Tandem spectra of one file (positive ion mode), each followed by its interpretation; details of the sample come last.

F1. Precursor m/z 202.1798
m=174.1852 i=100 [C10H24NO+ (CO lost)], m=184.1695 i=39 [C11H22NO+ (H2O lost)], m=202.1800 i=38 [precursor], m=72.0446 i=13 [C3H6NO+], m=156.1747 i=12 [C10H22N+ (CH2O2 lost)]
m=62.0604 i=12 [C2H8NO+], m=57.0703 i=11 [C4H9+], m=71.0858 i=11 [C5H11+], m=184.1338 i=6, m=175.1889 i=4
C11H24NO2+; most likely C11H23NO2 as [M+H]+. No structure assigned. Class: Carboxylic acids and derivatives. Confidence 0.99. Retention time: 4.5 min.
Candidates for C11H23NO2 [M+H]+, with the chance of each: CCCCCCCCN(C=O)CCO (in silico) (0.19); other (0.81)

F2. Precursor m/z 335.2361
m=209.1324 i=100 [C16H17+], m=227.1431 i=66 [C16H19O+], m=317.2259 i=53 [C24H29+ (H2O lost)], m=335.2366 i=50 [precursor], m=253.1584 i=17 [C18H21O+ (C6H10 lost)]
m=235.1481 i=12 [C18H19+], m=95.0855 i=9 [C7H11+], m=183.1168 i=9 [C14H15+], m=210.1357 i=8, m=291.2096 i=7 [C22H27+ (C2H4O lost)]
m=85.0648 i=7 [C5H9O+], m=199.1479 i=7 [C15H19+], m=318.2291 i=7, m=119.0855 i=6 [C9H11+], m=263.1790 i=6 [C20H23+ (C4H8O lost)]
m=223.1479 i=6 [C17H19+], m=225.1634 i=5 [C17H21+], m=93.0698 i=5 [C7H9+]
Tentative composition C24H31O+. Confidence 0.85. Retention time: 4.6 min.

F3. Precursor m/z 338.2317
m=85.0285 i=100 [C4H5O2+], m=338.2321 i=49 [precursor], m=279.1584 i=21 [C16H23O4+ (C3H9N lost)], m=149.1324 i=16 [C11H17+], m=60.0812 i=9 [C3H10N+]
m=93.0699 i=7 [C7H9+], m=79.0544 i=7 [C6H7+], m=107.0854 i=5 [C8H11+], m=81.0700 i=4 [C6H9+], m=177.1273 i=4
Level 3: CAR 12:3 | C19H31NO4 | [M+H]+. The chain is known only by its carbons and double bonds. Retention time: 4.6 min.

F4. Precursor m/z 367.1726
m=367.1717 i=100 [precursor], m=307.1515 i=81 [C15H24NaO5+ (C2H4O2 lost)], m=247.1302 i=45 [C13H20NaO3+], m=192.0477 i=33, m=107.0855 i=25 [C8H11+]
m=147.1167 i=22 [C11H15+], m=165.1275 i=21 [C11H17O+], m=225.1485 i=15 [C13H21O3+], m=307.1862 i=14, m=105.0699 i=9 [C8H9+]
m=81.0699 i=8 [C6H9+], m=95.0857 i=8 [C7H11+], m=348.1626 i=7, m=193.0509 i=7, m=121.1011 i=7 [C9H13+]
m=86.0965 i=6, m=93.0697 i=6 [C7H9+], m=247.1664 i=6 [C14H24NaO2+]
C17H28NaO7+; most likely C17H28O7 as [M+Na]+. No structure assigned. Class: Carboxylic acids and derivatives. Confidence 0.94. Retention time: 4.6 min.

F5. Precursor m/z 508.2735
m=83.0492 i=100 [C5H7O+], m=191.1430 i=27 [C13H19O+], m=147.1167 i=12 [C11H15+], m=131.0855 i=10 [C10H11+], m=95.0855 i=9 [C7H11+]
m=173.1323 i=9 [C13H17+], m=145.1010 i=9 [C11H13+], m=81.0699 i=5 [C6H9+], m=119.0855 i=5 [C9H11+], m=93.0699 i=5 [C7H9+]
m=117.0698 i=5 [C9H9+], m=91.0542 i=5 [C7H7+], m=109.0648 i=4 [C7H9O+], m=105.0697 i=4 [C8H9+], m=107.0856 i=4
m=67.0545 i=3, m=133.1011 i=3, m=97.0647 i=3
C23H42NO11+; most likely C23H38O11 as [M+NH4]+. No structure assigned. Confidence 0.90. Retention time: 4.6 min.

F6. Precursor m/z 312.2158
m=85.0285 i=100 [C4H5O2+], m=253.1431 i=41 [C14H21O4+ (C3H9N lost)], m=312.2163 i=36 [precursor], m=169.1222 i=21 [C10H17O2+], m=151.1117 i=18 [C10H15O+]
m=123.1167 i=13 [C9H15+], m=81.0700 i=12 [C6H9+], m=60.0812 i=5 [C3H10N+], m=67.0545 i=4 [C5H7+], m=95.0491 i=4 [C6H7O+]
m=69.0701 i=3
acylcarnitine; CAR 10:2; C17H29NO4; [M+H]+. Retention time: 4.7 min.

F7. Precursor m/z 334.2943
m=334.2939 i=100 [precursor], m=272.2578 i=60 [C16H34NO2+ (C2H6O2 lost)], m=91.0542 i=35 [C7H7+], m=242.2113 i=18, m=228.2320 i=18 [C14H30NO+]
m=58.0655 i=13 [C3H8N+], m=70.0654 i=8 [C4H8N+], m=146.1174 i=8 [C7H16NO2+], m=132.1018 i=7 [C6H14NO2+], m=273.2614 i=5
m=239.0773 i=4, m=88.0755 i=4 [C4H10NO+], m=86.0966 i=3 [C5H12N+], m=84.0808 i=3 [C5H10N+], m=151.1116 i=3 [C10H15O+]
m=95.0855 i=2, m=184.2064 i=2, m=57.0704 i=2
Tentative composition C18H40NO4+. Confidence 0.71. Retention time: 4.7 min.

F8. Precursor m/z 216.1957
m=174.1852 i=100 [C10H24NO+ (C2H2O lost)], m=216.1962 i=21 [precursor], m=156.1746 i=13 [C10H22N+ (C2H4O2 lost)], m=198.1850 i=11 [C12H24NO+ (H2O lost)], m=87.0440 i=8 [C4H7O2+]
m=175.1886 i=5
Ion formula C12H26NO2+; adduct and structure open. Confidence 1.00. Retention time: 4.7 min.

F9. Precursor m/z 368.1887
m=368.1880 i=100 [precursor], m=132.0113 i=79 [C4H6NO2S+], m=308.1668 i=42 [C17H26NO2S+ (C2H4O2 lost)], m=322.1832 i=33 [C18H28NO2S+ (CH2O2 lost)], m=116.0705 i=30 [C5H10NO2+]
m=67.0545 i=19 [C5H7+], m=93.0698 i=18 [C7H9+], m=95.0855 i=18 [C7H11+], m=109.1011 i=18 [C8H13+], m=309.1672 i=15
m=79.0543 i=14 [C6H7+], m=81.0699 i=13 [C6H9+], m=91.0542 i=13 [C7H7+], m=187.1480 i=12 [C14H19+], m=107.0855 i=12 [C8H11+]
m=119.0854 i=12 [C9H11+], m=262.1614 i=11 [C16H24NS+], m=192.0323 i=11 [C6H10NO4S+]
C19H30NO4S+; most likely C19H29NO4S as [M+H]+. No structure assigned. Confidence 0.91. Retention time: 4.7 min.

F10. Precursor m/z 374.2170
m=177.1272 i=100 [C12H17O+], m=159.1167 i=91 [C12H15+], m=119.0854 i=63 [C9H11+], m=93.0698 i=43 [C7H9+], m=95.0491 i=38 [C6H7O+]
m=133.1011 i=32, m=135.1167 i=30 [C10H15+], m=131.0854 i=25 [C10H11+], m=237.1484 i=23 [C14H21O3+], m=91.0541 i=21 [C7H7+]
m=107.0855 i=20 [C8H11+], m=117.0697 i=17 [C9H9+], m=297.1685 i=16 [C16H25O5+ (C2H7NO2 lost)], m=85.0648 i=15 [C5H9O+], m=71.0494 i=14 [C4H7O+]
m=105.0697 i=14 [C8H9+], m=116.0706 i=14, m=121.0647 i=14 [C8H9O+]
C18H32NO7+; most likely C18H28O7 as [M+NH4]+. No structure assigned. Confidence 0.99. Retention time: 4.7 min.

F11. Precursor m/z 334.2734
m=334.2724 i=100 [precursor], m=91.0542 i=51 [C7H7+], m=242.2113 i=25 [C14H28NO2+ (C7H8 lost)], m=58.0655 i=17 [C3H8N+], m=272.2578 i=4
m=70.0654 i=2 [C4H8N+], m=243.2140 i=2, m=92.0575 i=2, m=86.0965 i=2 [C5H12N+], m=149.0962 i=2
m=95.0855 i=2, m=151.1116 i=2, m=84.0809 i=2
C21H36NO2+; most likely C21H36NO2 as [M]+. No structure assigned. Class: Benzene and substituted derivatives. Confidence 0.96. Retention time: 4.7 min.
Candidates for C21H36NO2 [M]+, with the chance of each: C[N+](C)(CCCCCCCCCCCC(=O)O)Cc1ccccc1 (in silico) (0.20); other (0.80)

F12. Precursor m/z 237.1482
m=177.1273 i=100 [C12H17O+ (C2H4O2 lost)], m=135.1167 i=48 [C10H15+], m=237.1477 i=45 [precursor], m=93.0699 i=33 [C7H9+], m=159.1168 i=32 [C12H15+ (C2H6O3 lost)]
m=107.0854 i=29 [C8H11+], m=131.0854 i=26 [C10H11+], m=119.0854 i=24 [C9H11+], m=121.0647 i=22 [C8H9O+], m=105.0698 i=18 [C8H9+]
m=209.1646 i=17, m=133.1012 i=17, m=117.0697 i=14 [C9H9+], m=195.1504 i=14, m=91.0541 i=11 [C7H7+]
m=69.0702 i=11 [C5H9+], m=79.0543 i=11 [C6H7+], m=135.0804 i=11 [C9H11O+]
Level 3: related to the [M+H]+ ion of Jasmonic acid, CCC=CCC1C(=O)CCC1CC(=O)O, with +C2H2 (+26.0157 Da). Ion C14H21O3+, neutral C14H20O3. The formula is firmer than the structure. Retention time: 4.8 min.

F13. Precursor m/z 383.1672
m=383.1669 i=100 [precursor], m=121.1011 i=92 [C9H13+], m=323.1461 i=73 [C15H24NaO6+ (C2H4O2 lost)], m=93.0698 i=52 [C7H9+], m=79.0543 i=39 [C6H7+]
m=263.1248 i=13 [C13H20NaO4+], m=83.0105 i=5 [C2H4NaO2+], m=324.1491 i=5, m=122.1044 i=4, m=139.1116 i=4 [C9H15O+]
m=203.1045 i=3
C17H28NaO8+; most likely C17H28O8 as [M+Na]+. No structure assigned. Class: Carboxylic acids and derivatives. Confidence 0.95. Retention time: 4.8 min.
Candidates for C17H28O8 [M+Na]+, with the chance of each: 4,6,8-triacetyloxynonan-2-yl acetate, CC(=O)OC(C)CC(CC(CC(C)OC(C)=O)OC(C)=O)OC(C)=O (0.06); [(2R,3R,4R,5S)-3,4,5-triacetyloxynonan-2-yl] acetate, CCCCC(OC(C)=O)C(OC(C)=O)C(OC(C)=O)C(C)OC(C)=O (0.04); other (0.90)

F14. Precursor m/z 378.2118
m=121.1011 i=100 [C9H13+], m=93.0699 i=47 [C7H9+], m=79.0544 i=38 [C6H7+], m=319.1512 i=9, m=237.1485 i=7 [C14H21O3+]
m=301.1638 i=7 [C15H25O6+ (C2H7NO2 lost)], m=122.1044 i=6, m=177.1273 i=5 [C12H17O+], m=241.1434 i=4
C17H32NO8+; most likely C17H28O8 as [M+NH4]+. No structure assigned. Class: Carboxylic acids and derivatives. Confidence 0.99. Retention time: 4.8 min.
Candidates for C17H28O8 [M+NH4]+, with the chance of each: 4,6,8-triacetyloxynonan-2-yl acetate, CC(=O)OC(C)CC(CC(CC(C)OC(C)=O)OC(C)=O)OC(C)=O (0.21); [5-acetyloxy-3,3-bis(2-acetyloxyethyl)pentyl] acetate, CC(=O)OCCC(CCOC(C)=O)(CCOC(C)=O)CCOC(C)=O (0.14); [(2R,3R,4R,5S)-3,4,5-triacetyloxynonan-2-yl] acetate, CCCCC(OC(C)=O)C(OC(C)=O)C(OC(C)=O)C(C)OC(C)=O (0.06); other (0.59)

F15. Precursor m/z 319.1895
m=165.0910 i=100 [C10H13O2+], m=203.1064 i=25 [C13H15O2+], m=283.1686 i=21 [C19H23O2+ (2 H2O lost)], m=301.1792 i=21 [C19H25O3+ (H2O lost)], m=149.0961 i=13 [C10H13O+]
m=177.0909 i=10 [C11H13O2+], m=189.0908 i=9 [C12H13O2+], m=319.1899 i=7 [precursor], m=125.0960 i=6 [C8H13O+], m=93.0698 i=6 [C7H9+]
m=191.1064 i=6 [C12H15O2+], m=137.0960 i=5 [C9H13O+], m=109.1011 i=5 [C8H13+], m=166.0943 i=5, m=97.1011 i=5 [C7H13+]
m=91.0541 i=5 [C7H7+], m=107.0856 i=4 [C8H11+], m=273.1483 i=4 [C17H21O3+ (C2H6O lost)]
Ion formula C19H27O4+; adduct and structure open. Confidence 1.00. Retention time: 4.8 min.

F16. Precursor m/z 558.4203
m=59.0495 i=100 [C3H7O+], m=117.0909 i=42 [C6H13O2+], m=175.1328 i=15 [C9H19O3+], m=57.0339 i=8 [C3H5O+], m=115.0753 i=5 [C6H11O2+]
m=233.1745 i=5 [C12H25O4+]
[M+NH4]+ of C27H56O10: PPG (9), CC(O)COC(C)COC(C)COC(C)COC(C)COC(C)COC(C)COC(C)COC(C)CO. Class: Organooxygen compounds. Confidence 0.97. Retention time: 4.8 min.
Candidates for C27H56O10 [M+NH4]+, with the chance of each: PPG (9), CC(O)COC(C)COC(C)COC(C)COC(C)COC(C)COC(C)COC(C)COC(C)CO (0.97); other (0.03)

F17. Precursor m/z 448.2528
m=133.1011 i=100, m=173.1324 i=25 [C13H17+], m=191.1429 i=23 [C13H19O+], m=119.0855 i=20 [C9H11+], m=91.0542 i=19 [C7H7+]
m=105.0698 i=13 [C8H9+], m=131.0855 i=11 [C10H11+], m=251.1637 i=9 [C15H23O3+], m=93.0698 i=8 [C7H9+], m=145.1011 i=7 [C11H13+]
m=121.1011 i=6 [C9H13+], m=134.1045 i=5, m=165.0911 i=5 [C10H13O2+], m=311.1847 i=5 [C17H27O5+], m=107.0854 i=5 [C8H11+]
m=81.0700 i=5 [C6H9+], m=225.1122 i=4 [C12H17O4+], m=149.1325 i=4 [C11H17+]
C21H38NO9+; most likely C21H34O9 as [M+NH4]+. No structure assigned. Confidence 0.97. Retention time: 4.9 min.

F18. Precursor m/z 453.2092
m=133.1011 i=100, m=393.1880 i=76 [C19H30NaO7+ (C2H4O2 lost)], m=453.2094 i=64 [precursor], m=333.1670 i=43 [C17H26NaO5+], m=241.1794 i=35 [C14H25O3+]
m=110.0712 i=27, m=173.1324 i=24 [C13H17+], m=119.0855 i=21 [C9H11+], m=91.0542 i=19 [C7H7+], m=105.0698 i=19 [C8H9+]
m=81.0700 i=19 [C6H9+], m=191.1430 i=18 [C13H19O+], m=109.1012 i=16 [C8H13+], m=93.0698 i=15 [C7H9+], m=156.0766 i=15
m=273.1453 i=15 [C15H22NaO3+], m=131.0855 i=14 [C10H11+], m=145.1010 i=12 [C11H13+]
C21H34NaO9+; most likely C21H34O9 as [M+Na]+. No structure assigned. Confidence 0.93. Retention time: 4.9 min.

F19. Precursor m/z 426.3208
m=355.2630 i=100 [C24H35O2+ (H9NO3 lost)], m=373.2734 i=29 [C24H37O3+ (2 H2O + NH3 lost)], m=356.2663 i=12, m=337.2520 i=7 [C24H33O+ (H11NO4 lost)], m=213.1636 i=6 [C16H21+]
m=245.1532 i=6, m=159.1167 i=6 [C12H15+], m=319.2415 i=5, m=199.1480 i=4 [C15H19+], m=145.1011 i=3 [C11H13+]
m=227.1432 i=3 [C16H19O+], m=227.1787 i=3 [C17H23+], m=107.0853 i=3 [C8H11+], m=147.1166 i=3 [C11H15+], m=374.2768 i=3
Neutral formula C24H40O5 ([M+NH4]+); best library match cholic acid, SMILES C(CC(=O)O)C(C)C1CCC2C3C(O)CC4CC(O)CCC4(C)C3CC(O)C12C. Retention time: 4.9 min.

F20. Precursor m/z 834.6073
m=355.2629 i=100 [C24H35O2+], m=373.2734 i=61 [C24H37O3+], m=426.3210 i=10 [C24H44NO5+], m=356.2665 i=9, m=81.0336 i=8 [C5H5O+]
m=337.2519 i=7 [C24H33O+], m=374.2773 i=6, m=79.0543 i=5 [C6H7+], m=83.0491 i=5 [C5H7O+], m=131.0854 i=4 [C10H11+]
m=319.2414 i=4 [C24H31+], m=93.0698 i=4, m=105.0698 i=4, m=245.1530 i=4, m=159.1169 i=4
m=119.0854 i=3, m=213.1634 i=3, m=81.0698 i=3
Ion formula C48H84NO10+; adduct and structure open. Confidence 0.95. Retention time: 4.9 min.

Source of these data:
Source: Homo sapiens
Acquired on: Q Exactive
Study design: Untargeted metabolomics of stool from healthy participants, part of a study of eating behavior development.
This injection: extract: ethanol-water (9:1); method: C18 RP-UHPLC, Q Exactive, positive mode; material: stool; clinical group: healthy
Study: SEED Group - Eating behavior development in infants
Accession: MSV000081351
